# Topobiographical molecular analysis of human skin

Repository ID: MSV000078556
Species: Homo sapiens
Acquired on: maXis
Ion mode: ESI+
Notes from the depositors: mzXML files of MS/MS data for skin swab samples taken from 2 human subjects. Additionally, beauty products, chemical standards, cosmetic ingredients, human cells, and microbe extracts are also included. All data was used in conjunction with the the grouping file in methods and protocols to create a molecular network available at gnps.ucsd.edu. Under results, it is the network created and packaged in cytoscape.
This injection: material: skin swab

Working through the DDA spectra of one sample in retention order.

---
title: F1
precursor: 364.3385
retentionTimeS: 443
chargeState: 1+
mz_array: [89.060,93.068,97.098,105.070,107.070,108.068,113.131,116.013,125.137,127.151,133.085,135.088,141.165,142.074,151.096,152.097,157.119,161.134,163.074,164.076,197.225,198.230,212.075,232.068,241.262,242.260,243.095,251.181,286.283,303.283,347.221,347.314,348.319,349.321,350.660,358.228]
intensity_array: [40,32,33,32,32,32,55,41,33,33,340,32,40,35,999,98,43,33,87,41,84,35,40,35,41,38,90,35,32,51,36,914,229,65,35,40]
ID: C20H46NO4+; most likely C20H42O4 as [M+NH4]+. No structure assigned. Likely class: Organooxygen compounds. Estimated probability 0.93.
Candidates for C20H42O4 [M+NH4]+, with the chance of each: 0.47 2-[2-(2-tetradecoxyethoxy)ethoxy]ethanol, CCCCCCCCCCCCCCOCCOCCOCCO; 0.53 other

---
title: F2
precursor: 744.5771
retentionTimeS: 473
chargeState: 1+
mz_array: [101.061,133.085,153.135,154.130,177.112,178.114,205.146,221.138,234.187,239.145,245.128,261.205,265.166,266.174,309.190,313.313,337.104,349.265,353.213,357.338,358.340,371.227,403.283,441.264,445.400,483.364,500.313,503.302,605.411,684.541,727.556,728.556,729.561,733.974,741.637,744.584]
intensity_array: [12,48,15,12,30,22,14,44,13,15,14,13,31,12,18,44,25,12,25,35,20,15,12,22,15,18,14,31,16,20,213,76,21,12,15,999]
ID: Fragment formulas: 727.556 C38H79O12+, 503.302 C22H47O12+, 221.138 C10H21O5+, 133.085 C6H13O3+. Ion formula C38H82NO12+; adduct and structure open. Likely class: Organooxygen compounds. Estimated probability 0.97.

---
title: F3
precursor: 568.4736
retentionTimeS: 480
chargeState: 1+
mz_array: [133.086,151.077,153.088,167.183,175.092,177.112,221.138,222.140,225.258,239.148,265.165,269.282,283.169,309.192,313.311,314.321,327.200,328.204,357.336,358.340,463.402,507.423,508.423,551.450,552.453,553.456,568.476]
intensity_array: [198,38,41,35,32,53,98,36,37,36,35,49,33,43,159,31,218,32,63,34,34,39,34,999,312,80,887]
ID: C30H66NO8+; most likely C30H62O8 as [M+NH4]+. No structure assigned. Estimated probability 0.95.
Candidates for C30H62O8 [M+NH4]+, with the chance of each: 0.52 CCCCCCCCCCCCCCCCOCCOCCOCCOCCOCCOCCOCCO; 0.04 CCCCCCCCC(CCCCCC)COCCOCCOCCOCCOCCOCCOCCO; 0.44 other

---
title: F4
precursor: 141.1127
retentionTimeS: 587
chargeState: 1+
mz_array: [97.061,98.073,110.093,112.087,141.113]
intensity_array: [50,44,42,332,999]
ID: C6H13N4+; most likely C6H12N4 as [M+H]+. No structure assigned. Estimated probability 0.93.
Candidates for C6H12N4 [M+H]+, with the chance of each: 0.30 Methenamine, C1N2CN3CN1CN(C2)C3; 0.27 1,3,5,7-tetrazatricyclo[5.1.1.13,5]decane, C1N2CN1CN1CN(C1)C2; 0.08 1,3,5-triazatricyclo[3.3.1.03,7]nonan-7-amine, NC12CN3CN(CN1C3)C2; 0.35 other
